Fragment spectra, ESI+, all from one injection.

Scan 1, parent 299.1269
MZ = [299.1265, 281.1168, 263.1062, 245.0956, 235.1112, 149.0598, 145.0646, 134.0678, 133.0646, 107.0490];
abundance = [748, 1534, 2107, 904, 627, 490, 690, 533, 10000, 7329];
Assigned ions: 281.1168 C18H17O3+, 263.1062 C18H15O2+, 245.0956 C18H13O+, 145.0646 C10H9O+, 133.0646 C9H9O+, 107.0490 C7H7O+. Level 2: Enterolactone | C18H18O4 | [M+H]+ | O=C1OCC(Cc2cccc(O)c2)C1Cc1cccc(O)c1. Class: Furanoid lignans. Elutes at 255 s.

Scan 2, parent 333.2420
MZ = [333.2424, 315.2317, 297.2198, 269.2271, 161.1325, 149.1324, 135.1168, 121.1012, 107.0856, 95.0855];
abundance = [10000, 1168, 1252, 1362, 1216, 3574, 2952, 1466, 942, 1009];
Composition C21H33O3+; not identified further. Likely class: Steroids and steroid derivatives. Elutes at 265 s.

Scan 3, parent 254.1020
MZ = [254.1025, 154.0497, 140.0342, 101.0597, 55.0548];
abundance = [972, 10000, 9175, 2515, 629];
Fragments: 154.0497 C7H8NO3+, 140.0342 C6H6NO3+, 101.0597 C5H9O2+, 55.0548 C4H7+. Composition C12H16NO5+; not identified further. Likely class: Pyridines and derivatives. Elutes at 65 s.

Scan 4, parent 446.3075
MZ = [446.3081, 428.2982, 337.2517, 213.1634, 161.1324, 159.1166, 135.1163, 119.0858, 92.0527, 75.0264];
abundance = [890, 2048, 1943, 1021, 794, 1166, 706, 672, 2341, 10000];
Ion formula probably C27H44NO2S+. Elutes at 276 s.
Possible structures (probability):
  17% CSCCNC(=O)CCC(C)C1CCC2C3C(O)C(O)C4CC(O)CCC4(C)C3CCC12C as [M+H-2H2O]+
  6% CSCCNC(=O)CCC(C)C1CCC2C3C(O)CC4CC(=O)CCC4(C)C3CCC12C as [M+H-H2O]+ (in silico)
  77% something else

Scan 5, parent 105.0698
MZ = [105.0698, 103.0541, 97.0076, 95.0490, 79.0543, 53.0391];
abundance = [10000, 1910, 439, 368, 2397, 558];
Composition C8H9+; not identified further. Elutes at 49 s.

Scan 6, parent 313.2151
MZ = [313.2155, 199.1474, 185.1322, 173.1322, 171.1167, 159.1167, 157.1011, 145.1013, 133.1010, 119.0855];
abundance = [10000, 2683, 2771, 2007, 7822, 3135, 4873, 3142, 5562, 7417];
Ion formula probably C21H29O2+. Elutes at 270 s.

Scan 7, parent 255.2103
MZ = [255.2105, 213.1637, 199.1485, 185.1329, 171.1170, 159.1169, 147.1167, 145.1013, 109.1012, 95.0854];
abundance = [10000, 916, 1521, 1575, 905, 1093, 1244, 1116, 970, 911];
Assigned ions: 199.1485 C15H19+, 185.1329 C14H17+, 147.1167 C11H15+. Composition C19H27+; not identified further. Elutes at 303 s.

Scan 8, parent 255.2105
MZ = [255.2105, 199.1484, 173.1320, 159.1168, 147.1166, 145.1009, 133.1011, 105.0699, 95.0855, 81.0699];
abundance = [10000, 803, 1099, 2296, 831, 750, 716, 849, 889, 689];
Main product ions: 173.1320 C13H17+, 159.1168 C12H15+, 105.0699 C8H9+, 95.0855 C7H11+. Composition C19H27+; not identified further. Likely class: Steroids and steroid derivatives. Elutes at 269 s.
Possible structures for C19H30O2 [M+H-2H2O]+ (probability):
  10% CC12C=CCC1C1C(O)CC3CC(O)CCC3(C)C1CC2
  90% something else

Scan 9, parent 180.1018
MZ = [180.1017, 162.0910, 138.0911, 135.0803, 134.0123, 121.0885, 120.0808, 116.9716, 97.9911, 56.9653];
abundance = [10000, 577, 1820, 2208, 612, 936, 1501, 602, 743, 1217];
Composition C10H14NO2+; not identified further. Elutes at 226 s.

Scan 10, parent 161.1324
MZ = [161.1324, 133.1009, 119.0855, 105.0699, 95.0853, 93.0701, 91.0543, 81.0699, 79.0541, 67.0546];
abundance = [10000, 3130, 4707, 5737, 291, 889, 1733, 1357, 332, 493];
Composition C12H17+; not identified further. Elutes at 298 s.

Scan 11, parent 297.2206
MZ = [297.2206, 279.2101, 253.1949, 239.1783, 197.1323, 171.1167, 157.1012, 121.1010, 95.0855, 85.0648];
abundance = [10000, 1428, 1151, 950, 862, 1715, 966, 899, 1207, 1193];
Composition C21H29O+; not identified further. Likely class: Steroids and steroid derivatives. Elutes at 286 s.

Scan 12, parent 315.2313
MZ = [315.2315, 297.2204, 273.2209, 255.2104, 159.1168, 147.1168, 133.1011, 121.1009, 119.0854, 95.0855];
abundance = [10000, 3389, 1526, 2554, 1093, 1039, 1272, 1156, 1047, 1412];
Assigned ions: 297.2204 C21H29O+, 273.2209 C19H29O+, 255.2104 C19H27+. Composition C21H31O2+; not identified further. Likely class: Steroids and steroid derivatives. Elutes at 286 s.

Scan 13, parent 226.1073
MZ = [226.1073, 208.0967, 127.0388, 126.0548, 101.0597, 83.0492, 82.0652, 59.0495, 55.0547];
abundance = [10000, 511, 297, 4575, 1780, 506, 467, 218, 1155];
Fragment formulas: 126.0548 C6H8NO2+, 101.0597 C5H9O2+. Likely formula C11H15NO4 ([M+H]+, ion C11H16NO4+). Elutes at 42 s.
Possible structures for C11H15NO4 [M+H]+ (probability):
  17% 5-(3-hydroxy-2-methyl-4-oxo-1-pyridinyl)pentanoic acid, Cc1c(O)c(=O)ccn1CCCCC(=O)O
  6% Cc1cc(O)cc(=O)n1CCCCC(=O)O (in silico)
  77% something else

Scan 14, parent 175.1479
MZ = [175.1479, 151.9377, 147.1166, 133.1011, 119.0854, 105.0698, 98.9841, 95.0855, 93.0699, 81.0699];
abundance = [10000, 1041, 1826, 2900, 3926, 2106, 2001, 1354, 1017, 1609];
Composition C13H19+; not identified further. Elutes at 314 s.

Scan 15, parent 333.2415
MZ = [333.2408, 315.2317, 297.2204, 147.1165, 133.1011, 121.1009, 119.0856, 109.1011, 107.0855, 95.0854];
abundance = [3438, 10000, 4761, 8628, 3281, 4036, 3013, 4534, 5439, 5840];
Likely formula C21H32O3 ([M+H]+, ion C21H33O3+). Elutes at 302 s.
Possible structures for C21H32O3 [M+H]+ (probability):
  24% Alfaxalone, CC(=O)C1CCC2C3CCC4CC(O)CCC4(C)C3C(=O)CC12C
  6% CC(=O)C1CCC2C3CCC4CCC(O)CC4(C)C3C(=O)CC12C
  5% CC(=O)C1CCC2C3CCC4CCCC(O)C4(C)C3C(=O)CC12C
  5% CC(=O)C1CCC2C3CCC4CC(O)C(=O)CC4(C)C3CCC12C
  3% CC(=O)C1CCC2(C)C(CCC3C4CCC(=O)OC4(C)CCC32)C1 (in silico)
  57% something else

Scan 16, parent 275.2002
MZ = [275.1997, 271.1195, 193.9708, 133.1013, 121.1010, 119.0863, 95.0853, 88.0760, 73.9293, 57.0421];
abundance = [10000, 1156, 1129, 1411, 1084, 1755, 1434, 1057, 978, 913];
Composition C18H27O2+; not identified further. Elutes at 299 s.
Possible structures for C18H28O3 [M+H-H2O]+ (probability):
  6% colnelenic acid, CCC=CCC=CC=COC=CCCCCCCC(=O)O
  4% CC=C(C)C(O)C(C)C=C(C)C=CCC(C)=CCC(=O)O
  90% something else

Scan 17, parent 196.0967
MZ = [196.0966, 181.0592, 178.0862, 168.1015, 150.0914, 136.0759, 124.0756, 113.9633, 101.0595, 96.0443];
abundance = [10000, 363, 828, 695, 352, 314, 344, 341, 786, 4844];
Peaks explained: 178.0862 C10H12NO2+, 96.0443 C5H6NO+. Composition C10H14NO3+; not identified further. Elutes at 33 s.
Possible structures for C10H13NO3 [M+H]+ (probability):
  14% 5-(4-oxo-1-pyridinyl)pentanoic acid, O=C(O)CCCCn1ccc(=O)cc1
  4% O=C([O-])CCCC[n+]1cccc(O)c1 (in silico)
  82% something else

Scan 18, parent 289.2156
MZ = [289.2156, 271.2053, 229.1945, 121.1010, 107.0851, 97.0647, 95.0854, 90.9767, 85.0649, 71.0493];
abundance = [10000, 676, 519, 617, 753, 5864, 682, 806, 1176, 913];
Composition C19H29O2+; not identified further. Elutes at 243 s.

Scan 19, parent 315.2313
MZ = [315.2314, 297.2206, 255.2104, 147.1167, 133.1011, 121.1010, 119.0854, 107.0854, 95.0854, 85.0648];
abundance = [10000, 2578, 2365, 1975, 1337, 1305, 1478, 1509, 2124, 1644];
Composition C21H31O2+; not identified further. Likely class: Steroids and steroid derivatives. Elutes at 302 s.

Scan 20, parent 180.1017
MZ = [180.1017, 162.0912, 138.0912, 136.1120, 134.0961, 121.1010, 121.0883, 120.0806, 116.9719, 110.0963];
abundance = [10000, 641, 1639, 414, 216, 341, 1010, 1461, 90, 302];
Fragments: 162.0912 C10H12NO+, 138.0912 C8H12NO+, 120.0806 C8H10N+. Composition C10H14NO2+; not identified further. Elutes at 308 s.

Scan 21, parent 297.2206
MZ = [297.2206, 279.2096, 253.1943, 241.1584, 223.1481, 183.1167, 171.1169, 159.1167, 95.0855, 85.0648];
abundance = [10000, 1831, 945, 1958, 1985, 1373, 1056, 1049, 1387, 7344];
Composition C21H29O+; not identified further. Likely class: Steroids and steroid derivatives. Elutes at 302 s.

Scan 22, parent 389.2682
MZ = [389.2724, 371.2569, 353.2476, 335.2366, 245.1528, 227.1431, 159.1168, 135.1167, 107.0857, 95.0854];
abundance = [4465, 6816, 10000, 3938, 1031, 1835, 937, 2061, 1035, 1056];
Fragments: 371.2569 C24H35O3+, 353.2476 C24H33O2+, 335.2366 C24H31O+, 227.1431 C16H19O+, 135.1167 C10H15+, 95.0854 C7H11+. Composition C24H37O4+; not identified further. Likely class: Steroids and steroid derivatives. Elutes at 262 s.

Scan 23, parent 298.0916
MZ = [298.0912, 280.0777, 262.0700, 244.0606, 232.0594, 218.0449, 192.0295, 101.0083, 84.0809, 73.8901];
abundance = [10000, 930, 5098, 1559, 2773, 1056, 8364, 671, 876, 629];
Main product ions: 262.0700 C13H12NO5+, 232.0594 C12H10NO4+, 192.0295 C9H6NO4+. Likely formula C13H15NO7 ([M+H]+, ion C13H16NO7+). Elutes at 40 s.

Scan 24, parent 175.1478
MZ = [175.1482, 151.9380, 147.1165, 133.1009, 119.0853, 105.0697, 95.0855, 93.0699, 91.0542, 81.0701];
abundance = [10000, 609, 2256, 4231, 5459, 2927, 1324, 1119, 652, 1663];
Composition C13H19+; not identified further. Elutes at 292 s.

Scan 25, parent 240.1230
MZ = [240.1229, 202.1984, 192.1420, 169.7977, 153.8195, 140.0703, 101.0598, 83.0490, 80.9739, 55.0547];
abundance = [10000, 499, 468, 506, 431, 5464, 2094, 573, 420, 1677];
Composition C12H18NO4+; not identified further. Elutes at 59 s.
Possible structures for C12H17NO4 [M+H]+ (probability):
  17% CCc1c(O)c(=O)ccn1CCCCC(=O)O (in silico)
  83% something else

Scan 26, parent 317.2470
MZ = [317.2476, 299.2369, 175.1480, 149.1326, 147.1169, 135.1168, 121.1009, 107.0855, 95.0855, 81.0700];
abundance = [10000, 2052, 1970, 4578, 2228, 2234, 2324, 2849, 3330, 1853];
Fragments: 149.1326 C11H17+, 147.1169 C11H15+, 135.1168 C10H15+, 121.1009 C9H13+, 107.0855 C8H11+, 95.0855 C7H11+. Composition C21H33O2+; not identified further. Elutes at 297 s.

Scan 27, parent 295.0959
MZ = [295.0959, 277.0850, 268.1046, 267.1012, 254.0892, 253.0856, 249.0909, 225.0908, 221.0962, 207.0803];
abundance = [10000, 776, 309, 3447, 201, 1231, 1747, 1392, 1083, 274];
Composition C18H15O4+; not identified further. Elutes at 202 s.

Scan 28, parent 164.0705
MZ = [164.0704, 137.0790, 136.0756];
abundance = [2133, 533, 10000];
Composition C9H10NO2+; not identified further. Elutes at 203 s.

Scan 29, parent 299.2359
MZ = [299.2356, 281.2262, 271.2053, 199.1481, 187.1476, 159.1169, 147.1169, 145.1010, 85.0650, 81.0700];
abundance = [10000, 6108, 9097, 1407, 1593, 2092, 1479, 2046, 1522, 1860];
Fragments: 281.2262 C21H29+, 271.2053 C19H27O+, 187.1476 C14H19+, 159.1169 C12H15+, 145.1010 C11H13+, 81.0700 C6H9+. Composition C21H31O+; not identified further. Likely class: Steroids and steroid derivatives. Elutes at 276 s.

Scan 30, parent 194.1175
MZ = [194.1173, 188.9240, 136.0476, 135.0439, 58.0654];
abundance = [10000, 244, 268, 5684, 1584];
Composition C11H16NO2+; not identified further. Elutes at 35 s.
Possible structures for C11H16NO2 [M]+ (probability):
  15% (4-carboxyphenyl)methyl-trimethylazanium, C[N+](C)(C)Cc1ccc(C(=O)O)cc1
  7% C[N+](C)(C)CC(=O)c1ccc(O)cc1 (in silico)
  78% something else

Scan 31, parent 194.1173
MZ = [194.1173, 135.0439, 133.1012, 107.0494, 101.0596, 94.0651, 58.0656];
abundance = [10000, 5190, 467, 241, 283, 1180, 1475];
Assigned ions: 135.0439 C8H7O2+, 58.0656 C3H8N+. Composition C11H16NO2+; not identified further. Elutes at 167 s.
Possible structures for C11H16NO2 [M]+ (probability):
  18% (4-carboxyphenyl)methyl-trimethylazanium, C[N+](C)(C)Cc1ccc(C(=O)O)cc1
  4% (3-carboxyphenyl)methyl-trimethylazanium, C[N+](C)(C)Cc1cccc(C(=O)O)c1
  78% something else

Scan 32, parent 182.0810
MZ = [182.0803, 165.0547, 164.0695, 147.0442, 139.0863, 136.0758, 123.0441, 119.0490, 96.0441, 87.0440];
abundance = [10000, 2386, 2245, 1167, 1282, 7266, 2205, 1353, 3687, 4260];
Fragments: 136.0758 C8H10NO+, 87.0440 C4H7O2+. Composition C9H12NO3+; not identified further. Elutes at 29 s.

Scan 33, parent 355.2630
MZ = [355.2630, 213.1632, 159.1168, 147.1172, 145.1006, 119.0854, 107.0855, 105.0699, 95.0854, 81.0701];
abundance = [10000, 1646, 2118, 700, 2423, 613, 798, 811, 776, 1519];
Composition C24H35O2+; not identified further. Likely class: Steroids and steroid derivatives. Elutes at 248 s.

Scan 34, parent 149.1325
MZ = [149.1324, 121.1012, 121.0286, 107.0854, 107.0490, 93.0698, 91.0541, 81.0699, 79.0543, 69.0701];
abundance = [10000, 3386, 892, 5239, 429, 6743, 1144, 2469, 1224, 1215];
Assigned ions: 121.1012 C9H13+, 107.0854 C8H11+, 93.0698 C7H9+, 81.0699 C6H9+, 79.0543 C6H7+, 69.0701 C5H9+. Composition C11H17+; not identified further. Elutes at 273 s.

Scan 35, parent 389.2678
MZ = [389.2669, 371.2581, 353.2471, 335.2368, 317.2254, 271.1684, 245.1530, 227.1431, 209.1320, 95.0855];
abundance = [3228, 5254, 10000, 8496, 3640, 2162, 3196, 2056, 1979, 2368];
Fragments: 371.2581 C24H35O3+, 353.2471 C24H33O2+, 335.2368 C24H31O+, 317.2254 C24H29+. Composition C24H37O4+; not identified further. Likely class: Steroids and steroid derivatives. Elutes at 275 s.

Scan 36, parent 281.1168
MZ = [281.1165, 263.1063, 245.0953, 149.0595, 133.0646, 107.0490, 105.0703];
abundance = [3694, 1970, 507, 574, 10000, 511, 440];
Composition C18H17O3+; not identified further. Likely class: Furanoid lignans. Elutes at 215 s.

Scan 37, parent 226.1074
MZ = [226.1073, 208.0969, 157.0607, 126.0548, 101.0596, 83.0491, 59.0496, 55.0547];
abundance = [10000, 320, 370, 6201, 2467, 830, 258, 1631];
Main product ions: 126.0548 C6H8NO2+, 101.0596 C5H9O2+. Ion formula probably C11H16NO4+. Elutes at 52 s.
Possible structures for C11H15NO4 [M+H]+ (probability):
  35% 5-(3-hydroxy-2-methyl-4-oxo-1-pyridinyl)pentanoic acid, Cc1c(O)c(=O)ccn1CCCCC(=O)O
  65% something else

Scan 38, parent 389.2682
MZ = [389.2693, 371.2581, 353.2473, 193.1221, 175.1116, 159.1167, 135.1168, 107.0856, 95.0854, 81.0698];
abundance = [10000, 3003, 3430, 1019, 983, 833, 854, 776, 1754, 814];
Composition C24H37O4+; not identified further. Likely class: Steroids and steroid derivatives. Elutes at 297 s.
Possible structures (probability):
  9% 3beta-Hydroxy-11-oxo-5beta-chol-8-en-24-oic Acid, CC(CCC(=O)O)C1CCC2C3=C(C(=O)CC21C)C1(C)CCC(O)CC1CC3 as [M+H]+
  7% 3beta-Hydroxy-7-oxochol-5-en-24-oic Acid, CC(CCC(=O)O)C1CCC2C3C(=O)C=C4CC(O)CCC4(C)C3CCC12C as [M+H]+
  7% 3,6-Diketocholanic acid, CC(CCC(=O)O)C1CCC2C3CC(=O)C4CC(=O)CCC4(C)C3CCC12C as [M+H]+
  5% CC(CCC(=O)O)C1CCC2C3C(=O)C(O)C4CC(O)CCC4(C)C3CCC12C as [M+H-H2O]+
  72% something else

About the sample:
Species: Rattus
Instrument: Q Exactive
Study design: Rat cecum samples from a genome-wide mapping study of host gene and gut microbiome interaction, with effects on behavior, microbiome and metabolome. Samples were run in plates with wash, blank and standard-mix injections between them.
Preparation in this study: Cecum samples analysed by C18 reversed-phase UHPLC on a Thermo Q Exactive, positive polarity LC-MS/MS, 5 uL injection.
Material: cecum
Method: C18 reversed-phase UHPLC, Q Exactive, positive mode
Study: SEED - Rat Cecum
Accession: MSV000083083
